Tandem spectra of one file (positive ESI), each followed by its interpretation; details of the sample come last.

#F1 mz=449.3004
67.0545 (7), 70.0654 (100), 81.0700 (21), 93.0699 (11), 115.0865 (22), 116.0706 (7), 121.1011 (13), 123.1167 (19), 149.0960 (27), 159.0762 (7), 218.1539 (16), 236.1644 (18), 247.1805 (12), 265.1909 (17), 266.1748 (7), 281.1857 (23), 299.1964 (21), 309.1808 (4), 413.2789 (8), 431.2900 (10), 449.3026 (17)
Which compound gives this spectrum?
Ion formula C25H41N2O5+; adduct and structure open. Confidence 0.98. Retention 5.0 min.
Fragment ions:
  67.0545: C5H7+
  70.0654: C4H8N+
  81.0700: C6H9+
  93.0699: C7H9+
  115.0865: C5H11N2O+
  116.0706: C5H10NO2+
  121.1011: C9H13+
  123.1167: C9H15+
  149.0960: C10H13O+
  159.0762: C6H11N2O3+
  218.1539: C14H20NO+
  236.1644: C14H22NO2+
  247.1805: C15H23N2O+
  265.1909: C15H25N2O2+
  266.1748: C15H24NO3+
  281.1857: C15H25N2O3+
  299.1964: C15H27N2O4+
  309.1808: C16H25N2O4+
  413.2789: C25H37N2O3+ loss of 2 H2O
  431.2900: C25H39N2O4+ loss of H2O
  449.3026: C25H41N2O5+ precursor

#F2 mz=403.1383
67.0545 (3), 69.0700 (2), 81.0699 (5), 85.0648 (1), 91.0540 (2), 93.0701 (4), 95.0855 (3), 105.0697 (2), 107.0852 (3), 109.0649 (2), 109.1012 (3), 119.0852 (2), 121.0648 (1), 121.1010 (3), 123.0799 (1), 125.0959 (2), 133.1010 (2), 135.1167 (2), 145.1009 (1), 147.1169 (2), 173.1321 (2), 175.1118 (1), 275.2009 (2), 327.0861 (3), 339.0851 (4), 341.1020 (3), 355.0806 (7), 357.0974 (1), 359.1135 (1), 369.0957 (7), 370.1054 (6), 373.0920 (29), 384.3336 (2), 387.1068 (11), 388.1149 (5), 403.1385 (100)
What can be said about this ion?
Likely formula C21H22O8 ([M+H]+, ion C21H23O8+). Likely class: Flavonoids. Confidence 1.00. Retention 5.0 min.
Chance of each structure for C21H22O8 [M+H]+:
  Hexamethylquercetagetin, COc1ccc(-c2oc3cc(OC)c(OC)c(OC)c3c(=O)c2OC)cc1OC: 0.30
  something else: 0.70
Fragment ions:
  67.0545: C5H7+
  69.0700: C5H9+
  81.0699: C6H9+
  85.0648: C5H9O+
  91.0540: C7H7+
  93.0701: C7H9+
  95.0855: C7H11+
  105.0697: C8H9+
  107.0852: C8H11+
  109.0649: C7H9O+
  109.1012: C8H13+
  119.0852: C9H11+
  121.0648: C8H9O+
  121.1010: C9H13+
  123.0799: C8H11O+
  125.0959: C8H13O+
  133.1010: C10H13+
  135.1167: C10H15+
  145.1009: C11H13+
  147.1169: C11H15+
  173.1321: C13H17+
  175.1118: C12H15O+
  327.0861: C18H15O6+ loss of C3H8O2
  341.1020: C19H17O6+ loss of C2H6O2
  355.0806: C19H15O7+ loss of C2H8O
  357.0974: C19H17O7+ loss of C2H6O
  359.1135: C19H19O7+ loss of C2H4O
  369.0957: C20H17O7+ loss of CH6O
  370.1054: C20H18O7+•
  373.0920: C19H17O8+ loss of C2H6
  387.1068: C20H19O8+ loss of CH4
  388.1149: C20H20O8+•
  403.1385: C21H23O8+ precursor

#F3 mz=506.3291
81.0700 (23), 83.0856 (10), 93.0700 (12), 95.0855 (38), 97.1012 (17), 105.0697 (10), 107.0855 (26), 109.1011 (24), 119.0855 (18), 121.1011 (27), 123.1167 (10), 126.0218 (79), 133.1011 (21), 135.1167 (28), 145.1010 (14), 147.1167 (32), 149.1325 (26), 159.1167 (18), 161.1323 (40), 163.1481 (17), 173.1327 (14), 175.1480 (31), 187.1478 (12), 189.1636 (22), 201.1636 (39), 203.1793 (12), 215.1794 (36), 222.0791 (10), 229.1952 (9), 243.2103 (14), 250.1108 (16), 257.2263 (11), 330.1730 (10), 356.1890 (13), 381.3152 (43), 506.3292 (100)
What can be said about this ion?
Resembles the [M+H-2H2O]+ spectrum of Taurochenodeoxycholic acid (CC(CCC(=O)NCCS(=O)(=O)O)C1CCC2C3C(O)CC4CC(O)CCC4(C)C3CCC12C, m/z 464.2829); the precursor differs by +C3H6. That gives C29H48NO4S+. The link is tentative. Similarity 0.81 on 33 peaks. Retention 5.0 min.
Fragment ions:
  81.0700: C6H9+
  83.0856: C6H11+
  93.0700: C7H9+
  95.0855: C7H11+
  97.1012: C7H13+
  105.0697: C8H9+
  107.0855: C8H11+
  109.1011: C8H13+
  119.0855: C9H11+
  121.1011: C9H13+
  123.1167: C9H15+
  126.0218: C2H8NO3S+
  133.1011: C10H13+
  135.1167: C10H15+
  145.1010: C11H13+
  147.1167: C11H15+
  149.1325: C11H17+
  159.1167: C12H15+
  161.1323: C12H17+
  163.1481: C12H19+
  173.1327: C13H17+
  175.1480: C13H19+
  187.1478: C14H19+
  189.1636: C14H21+
  201.1636: C15H21+
  203.1793: C15H23+
  215.1794: C16H23+
  229.1952: C17H25+
  243.2103: C18H27+
  250.1108: C10H20NO4S+
  257.2263: C19H29+
  506.3292: C29H48NO4S+ precursor

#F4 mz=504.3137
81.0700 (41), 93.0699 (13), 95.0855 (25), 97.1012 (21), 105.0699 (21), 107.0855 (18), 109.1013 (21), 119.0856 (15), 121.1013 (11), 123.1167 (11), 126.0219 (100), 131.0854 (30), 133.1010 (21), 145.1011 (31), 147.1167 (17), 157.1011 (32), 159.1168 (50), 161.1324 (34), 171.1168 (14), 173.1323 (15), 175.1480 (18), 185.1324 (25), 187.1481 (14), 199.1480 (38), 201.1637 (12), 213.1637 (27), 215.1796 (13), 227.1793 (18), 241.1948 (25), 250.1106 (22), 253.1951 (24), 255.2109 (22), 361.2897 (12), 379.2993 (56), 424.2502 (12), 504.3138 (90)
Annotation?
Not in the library, but it fragments like FA 22:6 amide of taurine offset by +68.0626 = +C5H8. So [M+H]+ of C29H45NO4S. The scaffold is a hypothesis. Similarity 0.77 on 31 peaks. Retention 5.0 min.
Fragment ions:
  93.0699: C7H9+
  95.0855: C7H11+
  105.0699: C8H9+
  107.0855: C8H11+
  109.1013: C8H13+
  119.0856: C9H11+
  121.1013: C9H13+
  126.0219: C2H8NO3S+
  131.0854: C10H11+
  133.1010: C10H13+
  145.1011: C11H13+
  147.1167: C11H15+
  157.1011: C12H13+
  159.1168: C12H15+
  161.1324: C12H17+
  171.1168: C13H15+
  173.1323: C13H17+
  175.1480: C13H19+
  185.1324: C14H17+
  187.1481: C14H19+
  199.1480: C15H19+
  201.1637: C15H21+
  213.1637: C16H21+
  215.1796: C16H23+
  227.1793: C17H23+
  241.1948: C18H25+
  253.1951: C19H25+
  255.2109: C19H27+
  361.2897: C27H37+
  379.2993: C27H39O+
  504.3138: C29H46NO4S+ precursor

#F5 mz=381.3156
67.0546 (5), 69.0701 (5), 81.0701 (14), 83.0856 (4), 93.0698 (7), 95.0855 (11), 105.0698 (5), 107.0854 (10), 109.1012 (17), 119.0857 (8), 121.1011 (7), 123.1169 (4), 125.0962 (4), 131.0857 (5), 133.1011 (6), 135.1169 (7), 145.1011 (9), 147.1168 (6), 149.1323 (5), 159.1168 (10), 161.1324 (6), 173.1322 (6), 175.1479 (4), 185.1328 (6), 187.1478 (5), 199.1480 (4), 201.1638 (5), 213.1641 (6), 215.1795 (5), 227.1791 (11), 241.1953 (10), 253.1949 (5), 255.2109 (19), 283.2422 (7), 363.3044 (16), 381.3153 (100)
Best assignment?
Level 3: related to the [M+H-H2O]+ ion of 22R-hydroxycholesterol (LMST01010086), CC(C)CCC(O)C(C)C1CCC2C3CC=C4CC(O)CCC4(C)C3CCC12C, with -H4 (-4.0313 Da). That gives C27H41O+. The formula is firmer than the structure. Co-elutes with F3, which gives this ion as a fragment: possibly formed in the source. Retention 5.0 min.
Fragment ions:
  67.0546: C5H7+
  69.0701: C5H9+
  81.0701: C6H9+
  83.0856: C6H11+
  93.0698: C7H9+
  95.0855: C7H11+
  105.0698: C8H9+
  107.0854: C8H11+
  109.1012: C8H13+
  119.0857: C9H11+
  121.1011: C9H13+
  123.1169: C9H15+
  131.0857: C10H11+
  133.1011: C10H13+
  135.1169: C10H15+
  145.1011: C11H13+
  147.1168: C11H15+
  149.1323: C11H17+
  159.1168: C12H15+
  161.1324: C12H17+
  173.1322: C13H17+
  175.1479: C13H19+
  185.1328: C14H17+
  187.1478: C14H19+
  199.1480: C15H19+
  201.1638: C15H21+
  213.1641: C16H21+
  215.1795: C16H23+
  227.1791: C17H23+
  241.1953: C18H25+
  253.1949: C19H25+
  255.2109: C19H27+
  363.3044: C27H39+ loss of H2O
  381.3153: C27H41O+ precursor

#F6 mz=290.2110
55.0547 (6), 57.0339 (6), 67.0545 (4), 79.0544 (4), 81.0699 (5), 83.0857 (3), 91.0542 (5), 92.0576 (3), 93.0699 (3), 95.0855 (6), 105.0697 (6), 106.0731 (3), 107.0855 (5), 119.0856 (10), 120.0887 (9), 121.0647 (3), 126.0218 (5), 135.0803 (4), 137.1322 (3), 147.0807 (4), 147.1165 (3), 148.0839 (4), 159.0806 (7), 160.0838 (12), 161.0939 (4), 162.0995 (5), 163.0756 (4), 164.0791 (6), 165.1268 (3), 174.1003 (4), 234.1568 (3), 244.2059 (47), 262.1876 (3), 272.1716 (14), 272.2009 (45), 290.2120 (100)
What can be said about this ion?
Ion formula C18H28NO2+; adduct and structure open. Confidence 0.96. Retention 5.0 min.
Fragment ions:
  55.0547: C4H7+
  57.0339: C3H5O+
  67.0545: C5H7+
  79.0544: C6H7+
  81.0699: C6H9+
  83.0857: C6H11+
  91.0542: C7H7+
  93.0699: C7H9+
  95.0855: C7H11+
  105.0697: C8H9+
  107.0855: C8H11+
  119.0856: C9H11+
  121.0647: C8H9O+
  135.0803: C9H11O+
  137.1322: C10H17+
  147.0807: C10H11O+
  147.1165: C11H15+
  159.0806: C11H11O+
  163.0756: C10H11O2+
  165.1268: C11H17O+
  244.2059: C17H26N+ loss of CH2O2
  272.2009: C18H26NO+ loss of H2O
  290.2120: C18H28NO2+ precursor

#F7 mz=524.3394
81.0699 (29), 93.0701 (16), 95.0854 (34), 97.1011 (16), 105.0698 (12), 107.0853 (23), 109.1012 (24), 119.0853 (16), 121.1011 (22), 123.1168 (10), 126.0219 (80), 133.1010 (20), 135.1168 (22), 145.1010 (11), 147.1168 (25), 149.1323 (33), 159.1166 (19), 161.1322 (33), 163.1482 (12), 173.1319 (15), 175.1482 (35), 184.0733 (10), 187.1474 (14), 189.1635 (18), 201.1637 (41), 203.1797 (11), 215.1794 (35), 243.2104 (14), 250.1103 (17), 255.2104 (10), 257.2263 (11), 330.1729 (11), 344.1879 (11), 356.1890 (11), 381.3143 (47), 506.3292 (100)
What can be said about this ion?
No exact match. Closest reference: 3-hydroxy-5-cholestenoic acid, CC(CCCC(C)C1CCC2C3CC=C4CC(O)CCC4(C)C3CCC12C)C(=O)O ([M+H]+ 417.3363), shifted by +107.0041 (+C2H5NO2S). Ion C29H50NO5S+, neutral C29H49NO5S. The scaffold is a hypothesis. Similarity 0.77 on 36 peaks. Retention 5.0 min.
Fragment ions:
  81.0699: C6H9+
  93.0701: C7H9+
  95.0854: C7H11+
  97.1011: C7H13+
  105.0698: C8H9+
  107.0853: C8H11+
  109.1012: C8H13+
  119.0853: C9H11+
  121.1011: C9H13+
  123.1168: C9H15+
  133.1010: C10H13+
  135.1168: C10H15+
  145.1010: C11H13+
  147.1168: C11H15+
  149.1323: C11H17+
  159.1166: C12H15+
  161.1322: C12H17+
  163.1482: C12H19+
  175.1482: C13H19+
  187.1474: C14H19+
  189.1635: C14H21+
  201.1637: C15H21+
  203.1797: C15H23+
  215.1794: C16H23+
  243.2104: C18H27+
  257.2263: C19H29+
  330.1729: C16H28NO4S+
  344.1879: C17H30NO4S+
  356.1890: C18H30NO4S+
  381.3143: C27H41O+
  506.3292: C29H48NO4S+ loss of H2O

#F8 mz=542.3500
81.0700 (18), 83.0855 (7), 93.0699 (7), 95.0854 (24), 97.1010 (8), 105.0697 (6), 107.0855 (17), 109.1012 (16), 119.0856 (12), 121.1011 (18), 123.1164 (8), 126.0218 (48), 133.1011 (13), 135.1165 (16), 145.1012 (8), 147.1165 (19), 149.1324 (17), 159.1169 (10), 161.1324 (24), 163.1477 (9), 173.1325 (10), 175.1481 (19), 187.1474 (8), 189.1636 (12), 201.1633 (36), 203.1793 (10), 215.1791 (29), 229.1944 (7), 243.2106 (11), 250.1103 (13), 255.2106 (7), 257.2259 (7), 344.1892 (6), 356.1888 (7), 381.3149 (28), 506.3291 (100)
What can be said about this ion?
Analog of Tauro-Obeticholic acid (CCC1C(O)C2C3CCC(C(C)CCC(=O)NCCS(=O)(=O)O)C3(C)CCC2C2(C)CCC(O)CC12); mass difference +14.0157, +CH2. Ion C29H52NO6S+, neutral C29H51NO6S. Most simply one more CH2 (methylated form or homolog), position undetermined. Treat the relationship as a lead only. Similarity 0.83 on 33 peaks. Retention 5.1 min.
Fragment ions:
  81.0700: C6H9+
  83.0855: C6H11+
  93.0699: C7H9+
  95.0854: C7H11+
  97.1010: C7H13+
  105.0697: C8H9+
  107.0855: C8H11+
  109.1012: C8H13+
  119.0856: C9H11+
  121.1011: C9H13+
  123.1164: C9H15+
  126.0218: C2H8NO3S+
  133.1011: C10H13+
  135.1165: C10H15+
  145.1012: C11H13+
  147.1165: C11H15+
  149.1324: C11H17+
  159.1169: C12H15+
  161.1324: C12H17+
  163.1477: C12H19+
  173.1325: C13H17+
  175.1481: C13H19+
  187.1474: C14H19+
  189.1636: C14H21+
  201.1633: C15H21+
  203.1793: C15H23+
  215.1791: C16H23+
  229.1944: C17H25+
  243.2106: C18H27+
  257.2259: C19H29+
  381.3149: C27H41O+
  506.3291: C29H48NO4S+ loss of 2 H2O

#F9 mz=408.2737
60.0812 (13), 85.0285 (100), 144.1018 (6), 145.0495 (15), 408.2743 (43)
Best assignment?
Lipid: CAR 16:4;O (C23H37NO5, [M+H]+). Retention 5.1 min.
Fragment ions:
  60.0812: C3H10N+
  85.0285: C4H5O2+
  144.1018: C7H14NO2+
  145.0495: C6H9O4+
  408.2743: C23H38NO5+ precursor

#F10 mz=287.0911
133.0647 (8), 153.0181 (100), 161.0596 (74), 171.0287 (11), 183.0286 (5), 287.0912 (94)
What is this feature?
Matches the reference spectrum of isosakuranetin. Formula C16H14O5, ion [M+H]+, structure COc1ccc(C2CC(=O)c3c(O)cc(O)cc3O2)cc1. Belongs to Flavonoids. Retention 5.1 min.
Fragment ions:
  133.0647: C9H9O+
  153.0181: C7H5O4+
  161.0596: C10H9O2+
  171.0287: C7H7O5+
  287.0912: C16H15O5+ precursor

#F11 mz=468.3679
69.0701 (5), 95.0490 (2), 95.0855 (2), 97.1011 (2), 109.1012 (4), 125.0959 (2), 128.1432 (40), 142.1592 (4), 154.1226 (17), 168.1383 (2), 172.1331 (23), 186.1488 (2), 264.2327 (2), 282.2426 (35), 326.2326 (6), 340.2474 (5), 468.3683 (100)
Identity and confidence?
Best ion formula, uncertain: C27H50NO5+. Confidence 0.69. Retention 5.1 min.
Fragment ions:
  69.0701: C5H9+
  95.0490: C6H7O+
  95.0855: C7H11+
  97.1011: C7H13+
  109.1012: C8H13+
  125.0959: C8H13O+
  128.1432: C8H18N+
  142.1592: C9H20N+
  154.1226: C9H16NO+
  168.1383: C10H18NO+
  172.1331: C9H18NO2+
  186.1488: C10H20NO2+
  264.2327: C17H30NO+
  282.2426: C17H32NO2+
  326.2326: C18H32NO4+
  340.2474: C19H34NO4+
  468.3683: C27H50NO5+ precursor

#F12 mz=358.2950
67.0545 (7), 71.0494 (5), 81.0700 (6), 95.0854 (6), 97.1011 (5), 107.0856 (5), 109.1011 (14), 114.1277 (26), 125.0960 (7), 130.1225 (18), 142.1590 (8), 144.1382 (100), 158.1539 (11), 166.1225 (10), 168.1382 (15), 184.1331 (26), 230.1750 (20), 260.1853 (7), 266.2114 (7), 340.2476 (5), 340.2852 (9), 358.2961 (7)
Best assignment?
Ion formula C20H40NO4+; adduct and structure open. Confidence 0.94. Retention 5.1 min.
Fragment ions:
  67.0545: C5H7+
  71.0494: C4H7O+
  81.0700: C6H9+
  95.0854: C7H11+
  97.1011: C7H13+
  107.0856: C8H11+
  109.1011: C8H13+
  114.1277: C7H16N+
  125.0960: C8H13O+
  130.1225: C7H16NO+
  142.1590: C9H20N+
  144.1382: C8H18NO+
  158.1539: C9H20NO+
  166.1225: C10H16NO+
  168.1382: C10H18NO+
  184.1331: C10H18NO2+
  230.1750: C12H24NO3+
  260.1853: C13H26NO4+ loss of C7H14
  340.2852: C20H38NO3+ loss of H2O
  358.2961: C20H40NO4+ precursor

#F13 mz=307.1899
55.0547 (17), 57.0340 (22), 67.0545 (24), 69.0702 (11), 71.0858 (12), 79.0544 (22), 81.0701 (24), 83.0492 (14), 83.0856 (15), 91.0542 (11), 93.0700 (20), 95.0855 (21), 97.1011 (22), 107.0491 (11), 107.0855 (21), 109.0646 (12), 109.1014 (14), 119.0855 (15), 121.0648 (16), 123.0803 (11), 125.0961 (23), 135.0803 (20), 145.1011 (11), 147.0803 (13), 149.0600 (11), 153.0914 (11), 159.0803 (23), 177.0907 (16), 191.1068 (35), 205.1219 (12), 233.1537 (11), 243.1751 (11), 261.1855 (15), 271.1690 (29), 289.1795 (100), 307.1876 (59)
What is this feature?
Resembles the [M+H-2H2O]+ spectrum of FA 18:2;O3 (m/z 293.2111); the precursor differs by +O -H2. Ion formula C18H27O4+. Probably CH2 oxidized to a carbonyl; the site is not known. The link is tentative. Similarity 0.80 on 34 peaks. Retention 5.2 min.
Fragment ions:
  55.0547: C4H7+
  67.0545: C5H7+
  69.0702: C5H9+
  79.0544: C6H7+
  81.0701: C6H9+
  83.0492: C5H7O+
  83.0856: C6H11+
  91.0542: C7H7+
  93.0700: C7H9+
  95.0855: C7H11+
  97.1011: C7H13+
  107.0491: C7H7O+
  107.0855: C8H11+
  109.0646: C7H9O+
  109.1014: C8H13+
  119.0855: C9H11+
  121.0648: C8H9O+
  123.0803: C8H11O+
  125.0961: C8H13O+
  135.0803: C9H11O+
  145.1011: C11H13+
  147.0803: C10H11O+
  149.0600: C9H9O2+
  159.0803: C11H11O+
  177.0907: C11H13O2+
  243.1751: C17H23O+ loss of CH2O2 + H2O
  261.1855: C17H25O2+ loss of CH2O2
  271.1690: C18H23O2+ loss of 2 H2O
  289.1795: C18H25O3+ loss of H2O
  307.1876: C18H27O4+ precursor

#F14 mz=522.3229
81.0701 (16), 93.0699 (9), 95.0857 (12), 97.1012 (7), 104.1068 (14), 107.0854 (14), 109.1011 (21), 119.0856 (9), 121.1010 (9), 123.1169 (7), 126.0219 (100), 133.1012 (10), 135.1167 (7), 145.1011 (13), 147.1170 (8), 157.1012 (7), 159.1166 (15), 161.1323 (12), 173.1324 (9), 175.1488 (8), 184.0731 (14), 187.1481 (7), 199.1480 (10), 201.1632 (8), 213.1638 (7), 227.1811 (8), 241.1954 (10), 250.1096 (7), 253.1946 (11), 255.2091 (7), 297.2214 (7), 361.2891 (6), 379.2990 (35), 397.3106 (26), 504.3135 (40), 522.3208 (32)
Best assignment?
Level 3: related to the [M+H-2H2O]+ ion of taurohyocholic acid, CC(CCC(=O)NCCS(=O)(=O)O)C1CCC2C3C(O)C(O)C4CC(O)CCC4(C)C3CCC12C, with +C3H6 (+42.0470 Da). That gives C29H48NO5S+. Treat the relationship as a lead only. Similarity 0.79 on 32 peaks. Retention 5.2 min.
Fragment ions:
  81.0701: C6H9+
  93.0699: C7H9+
  95.0857: C7H11+
  107.0854: C8H11+
  109.1011: C8H13+
  119.0856: C9H11+
  121.1010: C9H13+
  123.1169: C9H15+
  126.0219: C2H8NO3S+
  133.1012: C10H13+
  135.1167: C10H15+
  145.1011: C11H13+
  147.1170: C11H15+
  157.1012: C12H13+
  159.1166: C12H15+
  161.1323: C12H17+
  173.1324: C13H17+
  175.1488: C13H19+
  187.1481: C14H19+
  199.1480: C15H19+
  201.1632: C15H21+
  213.1638: C16H21+
  241.1954: C18H25+
  361.2891: C27H37+
  379.2990: C27H39O+
  397.3106: C27H41O2+
  504.3135: C29H46NO4S+ loss of H2O
  522.3208: C29H48NO5S+ precursor

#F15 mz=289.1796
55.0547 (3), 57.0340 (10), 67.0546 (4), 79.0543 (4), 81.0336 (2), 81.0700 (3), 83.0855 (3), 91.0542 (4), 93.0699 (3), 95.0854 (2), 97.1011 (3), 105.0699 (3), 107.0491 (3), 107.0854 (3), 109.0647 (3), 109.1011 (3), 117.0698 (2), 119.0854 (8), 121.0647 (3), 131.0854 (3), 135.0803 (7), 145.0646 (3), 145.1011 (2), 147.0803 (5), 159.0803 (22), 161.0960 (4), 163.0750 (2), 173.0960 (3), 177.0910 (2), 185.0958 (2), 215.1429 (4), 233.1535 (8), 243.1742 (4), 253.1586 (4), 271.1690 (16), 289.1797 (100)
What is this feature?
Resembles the [M+H-H2O]+ spectrum of FA 18:4;O (m/z 275.2006); the precursor differs by +O -H2. That gives C18H25O3+. Treat the relationship as a lead only. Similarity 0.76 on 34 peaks. May be an in-source fragment of F13. Retention 5.2 min.
Fragment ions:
  55.0547: C4H7+
  57.0340: C3H5O+
  67.0546: C5H7+
  79.0543: C6H7+
  81.0336: C5H5O+
  81.0700: C6H9+
  83.0855: C6H11+
  91.0542: C7H7+
  93.0699: C7H9+
  95.0854: C7H11+
  97.1011: C7H13+
  105.0699: C8H9+
  107.0491: C7H7O+
  107.0854: C8H11+
  109.0647: C7H9O+
  109.1011: C8H13+
  117.0698: C9H9+
  119.0854: C9H11+
  121.0647: C8H9O+
  131.0854: C10H11+
  135.0803: C9H11O+
  145.0646: C10H9O+
  145.1011: C11H13+
  147.0803: C10H11O+
  159.0803: C11H11O+
  161.0960: C11H13O+
  163.0750: C10H11O2+
  173.0960: C12H13O+
  177.0910: C11H13O2+
  185.0958: C13H13O+
  233.1535: C15H21O2+ loss of C3H4O
  243.1742: C17H23O+ loss of CH2O2
  271.1690: C18H23O2+ loss of H2O
  289.1797: C18H25O3+ precursor

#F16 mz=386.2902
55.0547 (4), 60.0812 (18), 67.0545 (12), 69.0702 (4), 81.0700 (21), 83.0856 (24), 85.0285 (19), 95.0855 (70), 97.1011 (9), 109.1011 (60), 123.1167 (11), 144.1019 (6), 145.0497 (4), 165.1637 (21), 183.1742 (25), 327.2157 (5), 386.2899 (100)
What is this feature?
Ion formula C21H40NO5+; adduct and structure open. Confidence 1.00. Retention 5.2 min.
Fragment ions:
  55.0547: C4H7+
  60.0812: C3H10N+
  67.0545: C5H7+
  69.0702: C5H9+
  81.0700: C6H9+
  83.0856: C6H11+
  85.0285: C4H5O2+
  95.0855: C7H11+
  97.1011: C7H13+
  109.1011: C8H13+
  123.1167: C9H15+
  144.1019: C7H14NO2+
  145.0497: C6H9O4+
  165.1637: C12H21+
  183.1742: C12H23O+
  327.2157: C18H31O5+ loss of C3H9N
  386.2899: C21H40NO5+ precursor

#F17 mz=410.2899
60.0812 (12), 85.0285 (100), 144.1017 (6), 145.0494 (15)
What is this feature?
Lipid: CAR 16:3;O (C23H39NO5, [M+H]+). Retention 5.3 min.
Fragment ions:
  60.0812: C3H10N+
  85.0285: C4H5O2+
  144.1017: C7H14NO2+
  145.0494: C6H9O4+

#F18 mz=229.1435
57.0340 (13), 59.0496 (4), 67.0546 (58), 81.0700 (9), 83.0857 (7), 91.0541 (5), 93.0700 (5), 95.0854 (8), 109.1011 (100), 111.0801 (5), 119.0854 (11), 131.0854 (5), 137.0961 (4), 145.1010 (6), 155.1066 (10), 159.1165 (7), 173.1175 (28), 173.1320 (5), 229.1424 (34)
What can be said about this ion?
Likely formula C12H20O4 ([M+H]+, ion C12H21O4+). Confidence 0.94. Retention 5.3 min.
Fragment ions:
  57.0340: C3H5O+
  59.0496: C3H7O+
  67.0546: C5H7+
  81.0700: C6H9+
  83.0857: C6H11+
  91.0541: C7H7+
  93.0700: C7H9+
  95.0854: C7H11+
  109.1011: C8H13+
  111.0801: C7H11O+
  119.0854: C9H11+
  131.0854: C10H11+ loss of C2H10O4
  137.0961: C9H13O+ loss of C3H8O3
  145.1010: C11H13+ loss of CH8O4
  155.1066: C9H15O2+ loss of C3H6O2
  173.1175: C9H17O3+ loss of C3H4O
  229.1424: C12H21O4+ precursor

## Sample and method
Source given for the study: environmental samples
Instrument: Q Exactive
Preparation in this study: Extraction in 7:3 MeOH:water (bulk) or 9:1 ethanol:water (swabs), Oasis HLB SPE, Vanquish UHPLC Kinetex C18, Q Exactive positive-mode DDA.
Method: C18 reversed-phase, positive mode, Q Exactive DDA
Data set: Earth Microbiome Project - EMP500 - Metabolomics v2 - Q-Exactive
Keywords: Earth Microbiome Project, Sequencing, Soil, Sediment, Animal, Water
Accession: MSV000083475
